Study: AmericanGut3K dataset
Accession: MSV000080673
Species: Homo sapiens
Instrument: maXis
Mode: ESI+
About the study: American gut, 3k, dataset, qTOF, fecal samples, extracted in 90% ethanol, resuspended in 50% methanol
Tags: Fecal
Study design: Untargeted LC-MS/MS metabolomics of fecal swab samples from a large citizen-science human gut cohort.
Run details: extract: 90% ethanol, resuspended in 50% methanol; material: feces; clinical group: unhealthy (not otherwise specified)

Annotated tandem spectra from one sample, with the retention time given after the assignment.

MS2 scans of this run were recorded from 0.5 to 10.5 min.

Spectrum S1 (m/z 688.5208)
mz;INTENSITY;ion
85.100;37;
87.043;39;
89.059;213;C4H9O2+
133.086;195;C6H13O3+
169.195;35;C12H25+
177.112;91;C8H17O4+
257.247;39;C16H33O2+
671.492;120;C34H71O12+ loss of NH3
672.494;79;
688.521;999;precursor
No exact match. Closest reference: Polidocanol, CCCCCCCCCCCCOCCOCCOCCOCCOCCOCCOCCOCCOCCO ([M+NH4]+ 600.4681), shifted by +88.0524 (+C4H8O2). 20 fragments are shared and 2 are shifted. Likely C34H70O12, observed as [M+NH4]+. The scaffold is a hypothesis. tR 6.6 min.

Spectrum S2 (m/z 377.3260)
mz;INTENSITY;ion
85.099;125;
89.059;760;
99.116;109;C7H15+
133.085;282;
151.095;76;
177.112;188;
183.212;113;
195.122;826;C8H19O5+ loss of C13H26
196.128;73;
377.326;999;precursor
C21H45O5+; most likely C21H44O5 as [M+H]+. No structure assigned. Class: Organooxygen compounds. tR 7.1 min.
Structure candidates for C21H44O5 [M+H]+, most likely first: 0.43 2-[2-[2-(2-tridecoxyethoxy)ethoxy]ethoxy]ethanol, CCCCCCCCCCCCCOCCOCCOCCOCCO | 0.05 2-[2-[2-[2-(11-methyldodecoxy)ethoxy]ethoxy]ethoxy]ethanol, CC(C)CCCCCCCCCCOCCOCCOCCOCCO | 0.52 none of these

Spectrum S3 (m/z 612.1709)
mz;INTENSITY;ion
87.043;225;
149.024;280;
193.049;999;C10H9O4+
237.075;672;C12H13O5+
297.125;185;C22H17O+
385.089;395;C20H17O8+
386.105;213;
429.123;373;
577.132;549;C30H25O12+ loss of H2O + NH3
578.137;274;
The ion is C30H30NO13+. tR 5.2 min.
Structure candidates for C30H26O13 [M+NH4]+, most likely first: 0.21 O=C(O)c1ccc(C(=O)OCCOC(=O)c2ccc(C(=O)OCCOC(=O)c3ccc(C(=O)OCCO)cc3)cc2)cc1 | 0.79 none of these

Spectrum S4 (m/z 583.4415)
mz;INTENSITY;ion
89.059;820;C4H9O2+
133.085;999;C6H13O3+
177.113;594;C8H17O4+
221.136;407;
257.246;296;C16H33O2+
301.272;226;C18H37O3+
415.256;287;
521.314;275;
581.330;920;
583.440;892;precursor
Polidocanol, CCCCCCCCCCCCOCCOCCOCCOCCOCCOCCOCCOCCOCCO or a close isomer (C30H62O10, [M+H]+). Class: Organooxygen compounds. tR 6.7 min.
Structure candidates for C30H62O10 [M+H]+, most likely first: 0.48 Polidocanol, CCCCCCCCCCCCOCCOCCOCCOCCOCCOCCOCCOCCOCCO | 0.52 none of these

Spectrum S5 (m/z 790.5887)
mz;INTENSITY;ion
85.100;26;C6H13+
87.042;27;
89.059;238;C4H9O2+
117.090;29;C6H13O2+
133.085;215;C6H13O3+
177.111;100;C8H17O4+
271.264;25;C17H35O2+
773.564;77;C39H81O14+ loss of NH3
774.564;35;
790.590;999;precursor
C39H84NO14+; most likely C39H80O14 as [M+NH4]+. No structure assigned. Class: Organooxygen compounds. tR 6.9 min.
Structure candidates for C39H80O14 [M+NH4]+, most likely first: 0.37 CCCCCCCCCCCCCOCCOCCOCCOCCOCCOCCOCCOCCOCCOCCOCCOCCOCCO | 0.06 CC(C)CCCCCCCCCCOCCOCCOCCOCCOCCOCCOCCOCCOCCOCCOCCOCCOCCO | 0.57 none of these

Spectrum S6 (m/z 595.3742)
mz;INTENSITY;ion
188.070;506;C11H10NO2+
205.097;381;C11H13N2O2+
337.252;352;C24H33O+
541.343;999;C35H45N2O3+ loss of 3 H2O
542.346;376;
559.351;757;C35H47N2O4+ loss of 2 H2O
560.358;271;
577.364;322;
578.367;167;
595.374;281;precursor
C35H50N2O6, [M+H]+: Trp-CA or an isomer (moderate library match). CC(CCC(=O)NC(Cc1c[nH]c2ccccc12)C(=O)O)C1CCC2C3C(O)CC4CC(O)CCC4(C)C3CC(O)C12C Ambiguous: Trp-bMCA (CC(CCC(=O)NC(Cc1c[nH]c2ccccc12)C(=O)O)C1CCC2C3C(O)C(O)C4CC(O)CCC4(C)C3CCC12C) fits too. tR 5.1 min.

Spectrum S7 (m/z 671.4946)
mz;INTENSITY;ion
89.059;724;C4H9O2+
117.091;117;C6H13O2+
133.085;974;C6H13O3+
169.195;132;C12H25+
177.110;421;
221.138;228;C10H21O5+
257.248;278;C16H33O2+
265.165;145;C12H25O6+
301.271;239;
671.494;999;precursor
C34H71O12+; most likely C34H70O12 as [M+H]+. No structure assigned. Class: Organooxygen compounds. tR 6.6 min.
Structure candidates for C34H70O12 [M+H]+, most likely first: 0.45 CCCCCCCCCCCCOCCOCCOCCOCCOCCOCCOCCOCCOCCOCCOCCO | 0.55 none of these

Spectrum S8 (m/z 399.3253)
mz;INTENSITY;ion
143.084;111;
145.099;123;
159.116;163;C12H15+
199.149;111;
227.180;113;C17H23+ loss of C10H20O2
381.314;987;C27H41O+ loss of H2O
382.317;238;
397.220;224;
397.248;194;
399.326;999;precursor
The ion is C27H43O2+. Class: Steroids and steroid derivatives. tR 5.0 min.
Structure candidates, most likely first: 0.25 Calcitriol, C=C1C(=CC=C2CCCC3(C)C2CCC3C(C)CCCC(C)(C)O)CC(O)CC1O as [M+H-H2O]+ | 0.09 CC(C)=CCCC(C)C1CCC2C3CC=C4CC(O)CCC4(C)C3CC(=O)C12C as [M+H]+ | 0.08 Tacalcitol, C=C1C(=CC=C2CCCC3(C)C2CCC3C(C)CCC(O)C(C)C)CC(O)CC1O as [M+H-H2O]+ | 0.05 CC(C)CC=CC(C)C1CCC2C3=CC4OC45CC(O)CCC5(C)C3CCC21C as [M+H]+ | 0.53 none of these
